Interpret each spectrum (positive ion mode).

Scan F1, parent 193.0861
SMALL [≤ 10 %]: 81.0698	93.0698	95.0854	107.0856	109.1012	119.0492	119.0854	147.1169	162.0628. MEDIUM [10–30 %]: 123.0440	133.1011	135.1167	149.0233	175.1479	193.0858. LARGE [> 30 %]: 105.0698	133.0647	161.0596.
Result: Composition C11H13O3+; not identified further. Eluted at 5.0 min.
Assigned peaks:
  m/z 81.0698 C6H9+ loss of C5H4O3
  m/z 93.0698 C7H9+ loss of C4H4O3
  m/z 95.0854 C7H11+ loss of C4H2O3
  m/z 105.0698 C8H9+ loss of C3H4O3
  m/z 107.0856 C8H11+ loss of C3H2O3
  m/z 109.1012 C8H13+ loss of C3O3
  m/z 119.0492 C8H7O+ loss of C3H6O2
  m/z 119.0854 C9H11+ loss of C2H2O3
  m/z 123.0440 C7H7O2+ loss of C4H6O
  m/z 133.0647 C9H9O+ loss of C2H4O2
  m/z 149.0233 C8H5O3+ loss of C3H8
  m/z 161.0596 C10H9O2+ loss of CH4O
  m/z 193.0858 C11H13O3+ (precursor)

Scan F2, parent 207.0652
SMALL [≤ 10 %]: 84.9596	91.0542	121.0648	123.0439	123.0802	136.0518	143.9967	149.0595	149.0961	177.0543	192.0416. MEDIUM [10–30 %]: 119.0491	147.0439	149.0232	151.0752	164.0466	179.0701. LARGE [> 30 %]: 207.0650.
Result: Likely formula C11H10O4 ([M+H]+, ion C11H11O4+). Eluted at 5.0 min.
Assigned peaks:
  m/z 91.0542 C7H7+ loss of C4H4O4
  m/z 119.0491 C8H7O+ loss of C3H4O3
  m/z 121.0648 C8H9O+ loss of C3H2O3
  m/z 123.0439 C7H7O2+ loss of C4H4O2
  m/z 123.0802 C8H11O+ loss of C3O3
  m/z 136.0518 C8H8O2+•
  m/z 147.0439 C9H7O2+ loss of C2H4O2
  m/z 149.0232 C8H5O3+ loss of C3H6O
  m/z 149.0595 C9H9O2+ loss of C2H2O2
  m/z 151.0752 C9H11O2+ loss of C2O2
  m/z 164.0466 C9H8O3+•
  m/z 177.0543 C10H9O3+ loss of CH2O
  m/z 179.0701 C10H11O3+ loss of CO
  m/z 192.0416 C10H8O4+•
  m/z 207.0650 C11H11O4+ (precursor)

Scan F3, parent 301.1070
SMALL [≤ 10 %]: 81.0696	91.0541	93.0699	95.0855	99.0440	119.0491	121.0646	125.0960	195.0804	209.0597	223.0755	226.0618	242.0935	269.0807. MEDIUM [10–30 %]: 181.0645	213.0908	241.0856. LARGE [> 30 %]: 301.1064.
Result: Ion C17H17O5+; neutral C17H16O5, RDBE 10; structure open. Eluted at 4.3 min.
Assigned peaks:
  m/z 81.0696 C6H9+
  m/z 91.0541 C7H7+
  m/z 93.0699 C7H9+
  m/z 95.0855 C7H11+
  m/z 99.0440 C5H7O2+
  m/z 119.0491 C8H7O+ loss of C9H10O4
  m/z 121.0646 C8H9O+ loss of C9H8O4
  m/z 181.0645 C13H9O+ loss of C4H8O4
  m/z 195.0804 C14H11O+ loss of C3H6O4
  m/z 209.0597 C14H9O2+ loss of C3H8O3
  m/z 213.0908 C14H13O2+ loss of C3H4O3
  m/z 223.0755 C15H11O2+ loss of C2H6O3
  m/z 226.0618 C14H10O3+•
  m/z 241.0856 C15H13O3+ loss of C2H4O2
  m/z 242.0935 C15H14O3+•
  m/z 269.0807 C16H13O4+ loss of CH4O
  m/z 301.1064 C17H17O5+ (precursor)

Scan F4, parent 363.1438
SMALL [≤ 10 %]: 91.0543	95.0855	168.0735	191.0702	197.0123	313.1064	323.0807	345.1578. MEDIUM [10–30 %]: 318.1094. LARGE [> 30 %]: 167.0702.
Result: Likely formula C19H22O7 ([M+H]+, ion C19H23O7+). Eluted at 4.6 min.
Assigned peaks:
  m/z 91.0543 C7H7+
  m/z 167.0702 C9H11O3+ loss of C10H12O4
  m/z 313.1064 C18H17O5+ loss of CH6O2
  m/z 318.1094 C17H18O6+•

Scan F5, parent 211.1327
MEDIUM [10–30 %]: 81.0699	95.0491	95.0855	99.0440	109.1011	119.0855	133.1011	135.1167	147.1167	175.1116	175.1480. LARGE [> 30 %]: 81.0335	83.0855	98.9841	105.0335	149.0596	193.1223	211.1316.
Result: Composition C12H19O3+; not identified further. Eluted at 4.9 min.
Assigned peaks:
  m/z 81.0335 C5H5O+ loss of C7H14O2
  m/z 81.0699 C6H9+ loss of C6H10O3
  m/z 83.0855 C6H11+ loss of C6H8O3
  m/z 95.0491 C6H7O+ loss of C6H12O2
  m/z 95.0855 C7H11+ loss of C5H8O3
  m/z 99.0440 C5H7O2+ loss of C7H12O
  m/z 105.0335 C7H5O+ loss of C5H14O2
  m/z 109.1011 C8H13+ loss of C4H6O3
  m/z 119.0855 C9H11+ loss of C3H8O3
  m/z 133.1011 C10H13+ loss of C2H6O3
  m/z 135.1167 C10H15+ loss of C2H4O3
  m/z 147.1167 C11H15+ loss of CH2O2 + H2O
  m/z 149.0596 C9H9O2+ loss of C3H10O
  m/z 175.1116 C12H15O+ loss of 2 H2O
  m/z 193.1223 C12H17O2+ loss of H2O
  m/z 211.1316 C12H19O3+ (precursor)

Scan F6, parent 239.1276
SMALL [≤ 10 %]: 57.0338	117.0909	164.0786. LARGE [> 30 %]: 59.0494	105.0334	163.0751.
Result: Likely formula C13H18O4 ([M+H]+, ion C13H19O4+). Eluted at 4.6 min.
Candidates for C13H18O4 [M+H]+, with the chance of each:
  2-[2-(2-methoxyethoxy)ethoxy]-1-phenylethanone, COCCOCCOCC(=O)c1ccccc1 14%
  1-(2-hydroxypropoxy)propan-2-yl benzoate, CC(O)COCC(C)OC(=O)c1ccccc1 9%
  none of these 77%
Assigned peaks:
  m/z 57.0338 C3H5O+ loss of C10H14O3
  m/z 59.0494 C3H7O+ loss of C10H12O3
  m/z 105.0334 C7H5O+ loss of C6H14O3
  m/z 117.0909 C6H13O2+ loss of C7H6O2
  m/z 163.0751 C10H11O2+ loss of C3H8O2

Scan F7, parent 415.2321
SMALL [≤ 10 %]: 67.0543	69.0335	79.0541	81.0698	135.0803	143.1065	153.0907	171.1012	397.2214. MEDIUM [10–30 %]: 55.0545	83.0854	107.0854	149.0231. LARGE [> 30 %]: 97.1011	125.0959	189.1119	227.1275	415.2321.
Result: Composition C21H35O8+; not identified further. Eluted at 4.8 min.
Assigned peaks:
  m/z 55.0545 C4H7+
  m/z 67.0543 C5H7+
  m/z 69.0335 C4H5O+
  m/z 79.0541 C6H7+
  m/z 81.0698 C6H9+
  m/z 83.0854 C6H11+
  m/z 97.1011 C7H13+
  m/z 107.0854 C8H11+
  m/z 125.0959 C8H13O+
  m/z 135.0803 C9H11O+
  m/z 143.1065 C8H15O2+
  m/z 149.0231 C8H5O3+
  m/z 153.0907 C9H13O2+
  m/z 171.1012 C9H15O3+
  m/z 189.1119 C9H17O4+
  m/z 227.1275 C12H19O4+ loss of C9H16O4
  m/z 397.2214 C21H33O7+ loss of H2O
  m/z 415.2321 C21H35O8+ (precursor)

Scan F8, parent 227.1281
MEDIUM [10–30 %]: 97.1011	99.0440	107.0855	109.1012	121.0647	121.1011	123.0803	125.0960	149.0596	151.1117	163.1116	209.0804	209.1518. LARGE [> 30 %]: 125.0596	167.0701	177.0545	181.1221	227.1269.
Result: Composition C12H19O4+; not identified further. Eluted at 4.3 min.
Assigned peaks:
  m/z 97.1011 C7H13+ loss of C5H6O4
  m/z 99.0440 C5H7O2+ loss of C7H12O2
  m/z 107.0855 C8H11+ loss of C4H8O4
  m/z 109.1012 C8H13+ loss of C4H6O4
  m/z 121.0647 C8H9O+ loss of C4H10O3
  m/z 121.1011 C9H13+ loss of C3H6O4
  m/z 123.0803 C8H11O+ loss of C4H8O3
  m/z 125.0596 C7H9O2+ loss of C5H10O2
  m/z 125.0960 C8H13O+ loss of C4H6O3
  m/z 149.0596 C9H9O2+ loss of C3H10O2
  m/z 151.1117 C10H15O+ loss of C2H4O3
  m/z 163.1116 C11H15O+ loss of CH2O2 + H2O
  m/z 167.0701 C9H11O3+ loss of C3H8O
  m/z 181.1221 C11H17O2+ loss of CH2O2
  m/z 227.1269 C12H19O4+ (precursor)

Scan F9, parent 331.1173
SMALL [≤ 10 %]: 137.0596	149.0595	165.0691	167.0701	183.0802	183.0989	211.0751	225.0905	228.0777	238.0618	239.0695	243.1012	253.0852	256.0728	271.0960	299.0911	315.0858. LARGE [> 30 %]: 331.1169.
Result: Likely formula C18H18O6 ([M+H]+, ion C18H19O6+). Eluted at 4.6 min.
Assigned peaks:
  m/z 137.0596 C8H9O2+ loss of C10H10O4
  m/z 149.0595 C9H9O2+ loss of C9H10O4
  m/z 165.0691 C13H9+ loss of C5H10O6
  m/z 167.0701 C9H11O3+ loss of C9H8O3
  m/z 183.0802 C13H11O+ loss of C5H8O5
  m/z 211.0751 C14H11O2+ loss of C4H8O4
  m/z 225.0905 C15H13O2+ loss of C3H6O4
  m/z 228.0777 C14H12O3+•
  m/z 238.0618 C15H10O3+•
  m/z 239.0695 C15H11O3+ loss of C3H8O3
  m/z 243.1012 C15H15O3+ loss of C3H4O3
  m/z 253.0852 C16H13O3+ loss of C2H6O3
  m/z 256.0728 C15H12O4+•
  m/z 271.0960 C16H15O4+ loss of C2H4O2
  m/z 299.0911 C17H15O5+ loss of CH4O
  m/z 315.0858 C17H15O6+ loss of CH4
  m/z 331.1169 C18H19O6+ (precursor)

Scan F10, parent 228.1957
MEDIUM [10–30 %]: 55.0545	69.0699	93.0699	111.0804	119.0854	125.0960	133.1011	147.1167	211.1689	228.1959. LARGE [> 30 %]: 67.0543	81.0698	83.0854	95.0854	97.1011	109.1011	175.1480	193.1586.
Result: Composition C13H26NO2+; not identified further. Likely class: Fatty Acyls. Eluted at 4.9 min.
Assigned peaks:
  m/z 55.0545 C4H7+ loss of C9H19NO2
  m/z 67.0543 C5H7+ loss of C8H19NO2
  m/z 69.0699 C5H9+ loss of C8H17NO2
  m/z 81.0698 C6H9+ loss of C7H17NO2
  m/z 83.0854 C6H11+ loss of C7H15NO2
  m/z 93.0699 C7H9+ loss of C6H17NO2
  m/z 95.0854 C7H11+ loss of C6H15NO2
  m/z 97.1011 C7H13+ loss of C6H13NO2
  m/z 109.1011 C8H13+ loss of C5H13NO2
  m/z 111.0804 C7H11O+ loss of C6H15NO
  m/z 119.0854 C9H11+ loss of C4H15NO2
  m/z 125.0960 C8H13O+ loss of C5H13NO
  m/z 133.1011 C10H13+ loss of C3H13NO2
  m/z 147.1167 C11H15+ loss of C2H11NO2
  m/z 175.1480 C13H19+ loss of 2 H2O + NH3
  m/z 193.1586 C13H21O+ loss of H2O + NH3
  m/z 211.1689 C13H23O2+ loss of NH3
  m/z 228.1959 C13H26NO2+ (precursor)

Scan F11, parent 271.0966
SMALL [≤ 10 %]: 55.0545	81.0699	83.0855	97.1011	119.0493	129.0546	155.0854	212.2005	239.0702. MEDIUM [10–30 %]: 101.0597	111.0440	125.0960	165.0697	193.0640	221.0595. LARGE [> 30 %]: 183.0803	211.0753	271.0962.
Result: Composition C16H15O4+; not identified further. Eluted at 4.5 min.
Assigned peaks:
  m/z 55.0545 C4H7+
  m/z 81.0699 C6H9+ loss of C10H6O4
  m/z 101.0597 C5H9O2+ loss of C11H6O2
  m/z 111.0440 C6H7O2+ loss of C10H8O2
  m/z 119.0493 C8H7O+ loss of C8H8O3
  m/z 129.0546 C6H9O3+ loss of C10H6O
  m/z 155.0854 C12H11+ loss of C4H4O4
  m/z 165.0697 C13H9+ loss of C3H6O4
  m/z 183.0803 C13H11O+ loss of C3H4O3
  m/z 193.0640 C14H9O+ loss of C2H6O3
  m/z 211.0753 C14H11O2+ loss of C2H4O2
  m/z 221.0595 C15H9O2+ loss of CH6O2
  m/z 239.0702 C15H11O3+ loss of CH4O
  m/z 271.0962 C16H15O4+ (precursor)

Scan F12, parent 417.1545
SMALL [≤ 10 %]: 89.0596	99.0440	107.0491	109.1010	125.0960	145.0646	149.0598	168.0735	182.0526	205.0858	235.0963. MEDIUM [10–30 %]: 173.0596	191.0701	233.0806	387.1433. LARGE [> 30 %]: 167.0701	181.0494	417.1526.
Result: Composition C22H25O8+; not identified further. Likely class: Furanoid lignans. Eluted at 4.4 min.
Assigned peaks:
  m/z 99.0440 C5H7O2+
  m/z 125.0960 C8H13O+
  m/z 167.0701 C9H11O3+
  m/z 173.0596 C11H9O2+
  m/z 181.0494 C9H9O4+
  m/z 191.0701 C11H11O3+
  m/z 205.0858 C12H13O3+
  m/z 233.0806 C13H13O4+ loss of C9H12O4
  m/z 235.0963 C13H15O4+ loss of C9H10O4
  m/z 387.1433 C21H23O7+ loss of CH2O
  m/z 417.1526 C22H25O8+ (precursor)

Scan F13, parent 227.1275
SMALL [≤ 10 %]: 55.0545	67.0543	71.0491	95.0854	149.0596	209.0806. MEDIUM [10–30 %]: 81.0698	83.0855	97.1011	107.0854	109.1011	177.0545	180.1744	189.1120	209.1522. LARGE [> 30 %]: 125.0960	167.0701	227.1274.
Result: Composition C12H19O4+; not identified further. Possibly formed in the source. Eluted at 4.6 min.
Assigned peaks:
  m/z 55.0545 C4H7+ loss of C8H12O4
  m/z 67.0543 C5H7+ loss of C7H12O4
  m/z 71.0491 C4H7O+ loss of C8H12O3
  m/z 81.0698 C6H9+ loss of C6H10O4
  m/z 83.0855 C6H11+ loss of C6H8O4
  m/z 95.0854 C7H11+ loss of C5H8O4
  m/z 97.1011 C7H13+ loss of C5H6O4
  m/z 107.0854 C8H11+ loss of C4H8O4
  m/z 109.1011 C8H13+ loss of C4H6O4
  m/z 125.0960 C8H13O+ loss of C4H6O3
  m/z 149.0596 C9H9O2+ loss of C3H10O2
  m/z 167.0701 C9H11O3+ loss of C3H8O
  m/z 189.1120 C9H17O4+ loss of C3H2
  m/z 227.1274 C12H19O4+ (precursor)

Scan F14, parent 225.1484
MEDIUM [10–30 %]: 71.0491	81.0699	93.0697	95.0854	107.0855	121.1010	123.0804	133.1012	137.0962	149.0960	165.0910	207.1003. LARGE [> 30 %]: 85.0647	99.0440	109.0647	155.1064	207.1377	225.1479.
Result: Composition C13H21O3+; not identified further. Eluted at 4.1 min.
Assigned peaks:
  m/z 71.0491 C4H7O+ loss of C9H14O2
  m/z 81.0699 C6H9+ loss of C7H12O3
  m/z 85.0647 C5H9O+ loss of C8H12O2
  m/z 93.0697 C7H9+ loss of C6H12O3
  m/z 95.0854 C7H11+ loss of C6H10O3
  m/z 99.0440 C5H7O2+ loss of C8H14O
  m/z 107.0855 C8H11+ loss of C5H10O3
  m/z 109.0647 C7H9O+ loss of C6H12O2
  m/z 121.1010 C9H13+ loss of C4H8O3
  m/z 123.0804 C8H11O+ loss of C5H10O2
  m/z 133.1012 C10H13+ loss of C3H8O3
  m/z 137.0962 C9H13O+ loss of C4H8O2
  m/z 149.0960 C10H13O+ loss of C3H8O2
  m/z 155.1064 C9H15O2+ loss of C4H6O
  m/z 165.0910 C10H13O2+ loss of C3H8O
  m/z 207.1377 C13H19O2+ loss of H2O
  m/z 225.1479 C13H21O3+ (precursor)

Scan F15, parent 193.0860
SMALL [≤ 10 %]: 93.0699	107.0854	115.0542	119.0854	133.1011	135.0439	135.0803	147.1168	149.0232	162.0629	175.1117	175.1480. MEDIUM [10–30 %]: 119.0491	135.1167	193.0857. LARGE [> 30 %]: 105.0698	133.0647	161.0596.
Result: Composition C11H13O3+; not identified further. Eluted at 4.6 min.
Assigned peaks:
  m/z 93.0699 C7H9+ loss of C4H4O3
  m/z 105.0698 C8H9+ loss of C3H4O3
  m/z 107.0854 C8H11+ loss of C3H2O3
  m/z 119.0491 C8H7O+ loss of C3H6O2
  m/z 119.0854 C9H11+ loss of C2H2O3
  m/z 133.0647 C9H9O+ loss of C2H4O2
  m/z 135.0803 C9H11O+ loss of C2H2O2
  m/z 149.0232 C8H5O3+ loss of C3H8
  m/z 161.0596 C10H9O2+ loss of CH4O
  m/z 193.0857 C11H13O3+ (precursor)

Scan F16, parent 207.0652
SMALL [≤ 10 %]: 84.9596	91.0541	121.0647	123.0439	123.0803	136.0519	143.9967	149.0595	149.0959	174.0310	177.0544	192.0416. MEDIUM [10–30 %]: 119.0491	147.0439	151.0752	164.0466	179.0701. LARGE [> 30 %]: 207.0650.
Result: Composition C11H11O4+; not identified further. Eluted at 4.5 min.
Assigned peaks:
  m/z 91.0541 C7H7+ loss of C4H4O4
  m/z 119.0491 C8H7O+ loss of C3H4O3
  m/z 121.0647 C8H9O+ loss of C3H2O3
  m/z 123.0439 C7H7O2+ loss of C4H4O2
  m/z 123.0803 C8H11O+ loss of C3O3
  m/z 136.0519 C8H8O2+•
  m/z 147.0439 C9H7O2+ loss of C2H4O2
  m/z 149.0595 C9H9O2+ loss of C2H2O2
  m/z 151.0752 C9H11O2+ loss of C2O2
  m/z 164.0466 C9H8O3+•
  m/z 177.0544 C10H9O3+ loss of CH2O
  m/z 179.0701 C10H11O3+ loss of CO
  m/z 192.0416 C10H8O4+•
  m/z 207.0650 C11H11O4+ (precursor)

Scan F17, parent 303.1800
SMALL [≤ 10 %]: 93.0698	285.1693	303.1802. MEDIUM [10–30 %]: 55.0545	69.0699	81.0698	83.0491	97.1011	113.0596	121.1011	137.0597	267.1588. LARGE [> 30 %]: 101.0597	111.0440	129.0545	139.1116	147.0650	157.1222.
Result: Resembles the [M+H]+ spectrum of 3-hydroxynonanoyl glutamic acid (CCCCCCC(O)CC(=O)NC(CCC(=O)O)C(=O)O, m/z 304.1755); the precursor differs by +CH -N. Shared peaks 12, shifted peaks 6. Likely C15H26O6, observed as [M+H]+. The link is tentative. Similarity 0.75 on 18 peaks. Eluted at 4.7 min.
Assigned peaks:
  m/z 55.0545 C4H7+
  m/z 69.0699 C5H9+
  m/z 81.0698 C6H9+
  m/z 83.0491 C5H7O+
  m/z 93.0698 C7H9+
  m/z 97.1011 C7H13+
  m/z 101.0597 C5H9O2+
  m/z 121.1011 C9H13+ loss of C6H14O6
  m/z 129.0545 C6H9O3+ loss of C9H18O3
  m/z 139.1116 C9H15O+ loss of C6H12O5
  m/z 147.0650 C6H11O4+ loss of C9H16O2
  m/z 267.1588 C15H23O4+ loss of 2 H2O
  m/z 285.1693 C15H25O5+ loss of H2O
  m/z 303.1802 C15H27O6+ (precursor)

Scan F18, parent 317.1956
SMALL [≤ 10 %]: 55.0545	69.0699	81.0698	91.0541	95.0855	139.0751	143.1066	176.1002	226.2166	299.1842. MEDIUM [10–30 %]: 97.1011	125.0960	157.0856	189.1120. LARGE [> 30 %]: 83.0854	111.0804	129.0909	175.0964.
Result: Likely formula C16H28O6 ([M+H]+, ion C16H29O6+). Eluted at 5.0 min.
Candidates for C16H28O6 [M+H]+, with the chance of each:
  O=C(O)CCCCCCCOC(=O)CCCCCCC(=O)O (in silico) 14%
  CCC(CCCC(=O)O)COC(=O)CCCCCCC(=O)O (in silico) 4%
  none of these 82%
Assigned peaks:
  m/z 55.0545 C4H7+
  m/z 69.0699 C5H9+
  m/z 81.0698 C6H9+
  m/z 83.0854 C6H11+
  m/z 91.0541 C7H7+
  m/z 95.0855 C7H11+
  m/z 97.1011 C7H13+
  m/z 111.0804 C7H11O+
  m/z 125.0960 C8H13O+ loss of C8H16O5
  m/z 129.0909 C7H13O2+ loss of C9H16O4
  m/z 139.0751 C8H11O2+ loss of C8H18O4
  m/z 143.1066 C8H15O2+ loss of C8H14O4
  m/z 157.0856 C8H13O3+ loss of C8H16O3
  m/z 175.0964 C8H15O4+ loss of C8H14O2
  m/z 189.1120 C9H17O4+ loss of C7H12O2

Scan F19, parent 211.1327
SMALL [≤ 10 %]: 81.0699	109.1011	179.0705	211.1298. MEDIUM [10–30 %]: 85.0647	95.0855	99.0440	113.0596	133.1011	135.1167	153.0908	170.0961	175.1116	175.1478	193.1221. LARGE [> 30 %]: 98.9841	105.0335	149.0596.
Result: Likely formula C12H18O3 ([M+H]+, ion C12H19O3+). Eluted at 4.6 min.
Candidates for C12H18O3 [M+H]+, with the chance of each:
  Jasmonic acid, CCC=CCC1C(=O)CCC1CC(=O)O 14%
  none of these 86%
Assigned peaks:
  m/z 81.0699 C6H9+ loss of C6H10O3
  m/z 85.0647 C5H9O+ loss of C7H10O2
  m/z 95.0855 C7H11+ loss of C5H8O3
  m/z 99.0440 C5H7O2+ loss of C7H12O
  m/z 105.0335 C7H5O+ loss of C5H14O2
  m/z 109.1011 C8H13+ loss of C4H6O3
  m/z 113.0596 C6H9O2+ loss of C6H10O
  m/z 133.1011 C10H13+ loss of C2H6O3
  m/z 135.1167 C10H15+ loss of C2H4O3
  m/z 149.0596 C9H9O2+ loss of C3H10O
  m/z 153.0908 C9H13O2+ loss of C3H6O
  m/z 175.1116 C12H15O+ loss of 2 H2O
  m/z 193.1221 C12H17O2+ loss of H2O

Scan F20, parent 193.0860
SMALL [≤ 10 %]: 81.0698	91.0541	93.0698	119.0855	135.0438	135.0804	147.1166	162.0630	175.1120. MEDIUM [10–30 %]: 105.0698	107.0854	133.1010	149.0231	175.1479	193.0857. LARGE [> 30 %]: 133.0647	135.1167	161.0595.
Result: Composition C11H13O3+; not identified further. Eluted at 4.5 min.
Assigned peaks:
  m/z 81.0698 C6H9+ loss of C5H4O3
  m/z 93.0698 C7H9+ loss of C4H4O3
  m/z 105.0698 C8H9+ loss of C3H4O3
  m/z 107.0854 C8H11+ loss of C3H2O3
  m/z 119.0855 C9H11+ loss of C2H2O3
  m/z 133.0647 C9H9O+ loss of C2H4O2
  m/z 135.0438 C8H7O2+ loss of C3H6O
  m/z 149.0231 C8H5O3+ loss of C3H8
  m/z 161.0595 C10H9O2+ loss of CH4O
  m/z 193.0857 C11H13O3+ (precursor)

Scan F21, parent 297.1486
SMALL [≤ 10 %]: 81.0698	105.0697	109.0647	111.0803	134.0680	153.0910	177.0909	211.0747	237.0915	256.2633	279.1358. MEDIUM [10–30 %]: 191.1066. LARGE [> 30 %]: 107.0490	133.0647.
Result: Composition C19H21O3+; not identified further. Eluted at 4.2 min.
Assigned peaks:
  m/z 107.0490 C7H7O+ loss of C12H14O2
  m/z 111.0803 C7H11O+ loss of C12H10O2
  m/z 133.0647 C9H9O+ loss of C10H12O2
  m/z 177.0909 C11H13O2+ loss of C8H8O
  m/z 191.1066 C12H15O2+ loss of C7H6O

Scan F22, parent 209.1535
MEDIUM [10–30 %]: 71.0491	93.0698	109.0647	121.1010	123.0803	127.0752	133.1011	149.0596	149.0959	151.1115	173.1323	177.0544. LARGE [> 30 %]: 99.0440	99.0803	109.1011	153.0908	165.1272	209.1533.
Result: Composition C13H21O2+; not identified further. Eluted at 3.9 min.
Assigned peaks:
  m/z 71.0491 C4H7O+ loss of C9H14O
  m/z 93.0698 C7H9+ loss of C6H12O2
  m/z 99.0440 C5H7O2+ loss of C8H14
  m/z 99.0803 C6H11O+ loss of C7H10O
  m/z 109.0647 C7H9O+ loss of C6H12O
  m/z 109.1011 C8H13+ loss of C5H8O2
  m/z 121.1010 C9H13+ loss of C4H8O2
  m/z 123.0803 C8H11O+ loss of C5H10O
  m/z 127.0752 C7H11O2+ loss of C6H10
  m/z 133.1011 C10H13+ loss of C3H8O2
  m/z 149.0959 C10H13O+ loss of C3H8O
  m/z 151.1115 C10H15O+ loss of C3H6O
  m/z 153.0908 C9H13O2+ loss of C4H8
  m/z 165.1272 C11H17O+ loss of C2H4O
  m/z 173.1323 C13H17+ loss of 2 H2O
  m/z 209.1533 C13H21O2+ (precursor)

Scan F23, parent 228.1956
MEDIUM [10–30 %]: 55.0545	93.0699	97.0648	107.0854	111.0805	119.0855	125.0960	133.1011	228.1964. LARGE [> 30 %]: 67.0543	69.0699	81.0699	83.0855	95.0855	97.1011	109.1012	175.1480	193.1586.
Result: Composition C13H26NO2+; not identified further. Likely class: Fatty Acyls. Eluted at 5.1 min.
Assigned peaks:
  m/z 55.0545 C4H7+ loss of C9H19NO2
  m/z 67.0543 C5H7+ loss of C8H19NO2
  m/z 69.0699 C5H9+ loss of C8H17NO2
  m/z 81.0699 C6H9+ loss of C7H17NO2
  m/z 83.0855 C6H11+ loss of C7H15NO2
  m/z 93.0699 C7H9+ loss of C6H17NO2
  m/z 95.0855 C7H11+ loss of C6H15NO2
  m/z 97.0648 C6H9O+ loss of C7H17NO
  m/z 97.1011 C7H13+ loss of C6H13NO2
  m/z 107.0854 C8H11+ loss of C5H15NO2
  m/z 109.1012 C8H13+ loss of C5H13NO2
  m/z 111.0805 C7H11O+ loss of C6H15NO
  m/z 119.0855 C9H11+ loss of C4H15NO2
  m/z 125.0960 C8H13O+ loss of C5H13NO
  m/z 133.1011 C10H13+ loss of C3H13NO2
  m/z 175.1480 C13H19+ loss of 2 H2O + NH3
  m/z 193.1586 C13H21O+ loss of H2O + NH3
  m/z 228.1964 C13H26NO2+ (precursor)

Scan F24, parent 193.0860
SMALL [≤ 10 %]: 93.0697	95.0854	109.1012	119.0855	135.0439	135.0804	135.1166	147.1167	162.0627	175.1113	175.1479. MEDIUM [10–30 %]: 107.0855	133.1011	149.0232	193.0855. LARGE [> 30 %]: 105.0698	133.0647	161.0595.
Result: Composition C11H13O3+; not identified further. Eluted at 4.3 min.
Assigned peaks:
  m/z 93.0697 C7H9+ loss of C4H4O3
  m/z 95.0854 C7H11+ loss of C4H2O3
  m/z 105.0698 C8H9+ loss of C3H4O3
  m/z 107.0855 C8H11+ loss of C3H2O3
  m/z 109.1012 C8H13+ loss of C3O3
  m/z 119.0855 C9H11+ loss of C2H2O3
  m/z 133.0647 C9H9O+ loss of C2H4O2
  m/z 135.0439 C8H7O2+ loss of C3H6O
  m/z 135.0804 C9H11O+ loss of C2H2O2
  m/z 149.0232 C8H5O3+ loss of C3H8
  m/z 161.0595 C10H9O2+ loss of CH4O
  m/z 193.0855 C11H13O3+ (precursor)

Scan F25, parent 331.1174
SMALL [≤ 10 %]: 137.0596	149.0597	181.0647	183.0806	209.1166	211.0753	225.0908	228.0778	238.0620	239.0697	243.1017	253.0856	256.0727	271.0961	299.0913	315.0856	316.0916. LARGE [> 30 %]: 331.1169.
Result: Likely formula C18H18O6 ([M+H]+, ion C18H19O6+). Eluted at 4.4 min.
Assigned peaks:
  m/z 137.0596 C8H9O2+ loss of C10H10O4
  m/z 149.0597 C9H9O2+ loss of C9H10O4
  m/z 181.0647 C13H9O+ loss of C5H10O5
  m/z 183.0806 C13H11O+ loss of C5H8O5
  m/z 211.0753 C14H11O2+ loss of C4H8O4
  m/z 225.0908 C15H13O2+ loss of C3H6O4
  m/z 228.0778 C14H12O3+•
  m/z 238.0620 C15H10O3+•
  m/z 239.0697 C15H11O3+ loss of C3H8O3
  m/z 243.1017 C15H15O3+ loss of C3H4O3
  m/z 253.0856 C16H13O3+ loss of C2H6O3
  m/z 256.0727 C15H12O4+•
  m/z 271.0961 C16H15O4+ loss of C2H4O2
  m/z 299.0913 C17H15O5+ loss of CH4O
  m/z 315.0856 C17H15O6+ loss of CH4
  m/z 331.1169 C18H19O6+ (precursor)

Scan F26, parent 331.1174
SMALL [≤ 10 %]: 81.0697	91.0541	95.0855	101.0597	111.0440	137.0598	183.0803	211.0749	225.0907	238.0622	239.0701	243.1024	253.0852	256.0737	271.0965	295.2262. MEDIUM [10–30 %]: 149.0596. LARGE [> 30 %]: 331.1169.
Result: Likely formula C18H18O6 ([M+H]+, ion C18H19O6+). Eluted at 5.0 min.
Candidates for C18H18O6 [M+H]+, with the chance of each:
  COc1cc(C(C=O)=Cc2cc(OC)c(O)c(OC)c2)ccc1O (in silico) 8%
  Dehydrodiveratraldehyde, COc1cc(C=O)cc(-c2cc(C=O)cc(OC)c2OC)c1OC 3%
  none of these 89%
Assigned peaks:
  m/z 81.0697 C6H9+
  m/z 91.0541 C7H7+
  m/z 95.0855 C7H11+
  m/z 101.0597 C5H9O2+
  m/z 111.0440 C6H7O2+
  m/z 137.0598 C8H9O2+ loss of C10H10O4
  m/z 149.0596 C9H9O2+ loss of C9H10O4
  m/z 183.0803 C13H11O+ loss of C5H8O5
  m/z 211.0749 C14H11O2+ loss of C4H8O4
  m/z 225.0907 C15H13O2+ loss of C3H6O4
  m/z 238.0622 C15H10O3+•
  m/z 239.0701 C15H11O3+ loss of C3H8O3
  m/z 243.1024 C15H15O3+ loss of C3H4O3
  m/z 253.0852 C16H13O3+ loss of C2H6O3
  m/z 256.0737 C15H12O4+•
  m/z 271.0965 C16H15O4+ loss of C2H4O2
  m/z 331.1169 C18H19O6+ (precursor)

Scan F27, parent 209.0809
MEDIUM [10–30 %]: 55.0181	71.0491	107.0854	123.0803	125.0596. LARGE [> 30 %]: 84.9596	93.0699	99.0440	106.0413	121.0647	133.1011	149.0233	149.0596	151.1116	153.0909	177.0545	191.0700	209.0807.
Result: Composition C11H13O4+; not identified further. Eluted at 4.2 min.
Assigned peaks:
  m/z 55.0181 C3H3O+ loss of C8H10O3
  m/z 71.0491 C4H7O+ loss of C7H6O3
  m/z 93.0699 C7H9+ loss of C4H4O4
  m/z 99.0440 C5H7O2+ loss of C6H6O2
  m/z 106.0413 C7H6O+•
  m/z 107.0854 C8H11+ loss of C3H2O4
  m/z 121.0647 C8H9O+ loss of C3H4O3
  m/z 123.0803 C8H11O+ loss of C3H2O3
  m/z 125.0596 C7H9O2+ loss of C4H4O2
  m/z 149.0233 C8H5O3+ loss of C3H8O
  m/z 149.0596 C9H9O2+ loss of C2H4O2
  m/z 153.0909 C9H13O2+ loss of C2O2
  m/z 177.0545 C10H9O3+ loss of CH4O
  m/z 191.0700 C11H11O3+ loss of H2O
  m/z 209.0807 C11H13O4+ (precursor)

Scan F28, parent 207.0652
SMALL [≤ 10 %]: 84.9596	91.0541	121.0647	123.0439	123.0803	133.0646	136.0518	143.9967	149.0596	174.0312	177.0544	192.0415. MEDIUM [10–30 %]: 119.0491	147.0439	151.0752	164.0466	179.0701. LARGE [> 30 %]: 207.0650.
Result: Likely formula C11H10O4 ([M+H]+, ion C11H11O4+). Eluted at 4.6 min.
Assigned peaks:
  m/z 91.0541 C7H7+ loss of C4H4O4
  m/z 119.0491 C8H7O+ loss of C3H4O3
  m/z 121.0647 C8H9O+ loss of C3H2O3
  m/z 123.0439 C7H7O2+ loss of C4H4O2
  m/z 123.0803 C8H11O+ loss of C3O3
  m/z 133.0646 C9H9O+ loss of C2H2O3
  m/z 136.0518 C8H8O2+•
  m/z 147.0439 C9H7O2+ loss of C2H4O2
  m/z 149.0596 C9H9O2+ loss of C2H2O2
  m/z 151.0752 C9H11O2+ loss of C2O2
  m/z 164.0466 C9H8O3+•
  m/z 177.0544 C10H9O3+ loss of CH2O
  m/z 179.0701 C10H11O3+ loss of CO
  m/z 192.0415 C10H8O4+•
  m/z 207.0650 C11H11O4+ (precursor)

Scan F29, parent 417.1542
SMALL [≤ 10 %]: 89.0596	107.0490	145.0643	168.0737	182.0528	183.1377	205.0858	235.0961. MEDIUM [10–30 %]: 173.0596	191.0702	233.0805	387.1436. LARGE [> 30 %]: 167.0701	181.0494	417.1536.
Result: Composition C22H25O8+; not identified further. Likely class: Furanoid lignans. Eluted at 4.7 min.
Assigned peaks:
  m/z 89.0596 C4H9O2+
  m/z 107.0490 C7H7O+
  m/z 167.0701 C9H11O3+
  m/z 173.0596 C11H9O2+
  m/z 181.0494 C9H9O4+
  m/z 191.0702 C11H11O3+
  m/z 205.0858 C12H13O3+
  m/z 233.0805 C13H13O4+ loss of C9H12O4
  m/z 235.0961 C13H15O4+ loss of C9H10O4
  m/z 387.1436 C21H23O7+ loss of CH2O
  m/z 417.1536 C22H25O8+ (precursor)

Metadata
Source given for the study: built environment
MS platform: Q Exactive
Extract: 50% ethanol
Material: wood surface swab
Surface location: stair_handrail
Setting: research building
Method: C18 positive ESI Q Exactive Plus
Dataset: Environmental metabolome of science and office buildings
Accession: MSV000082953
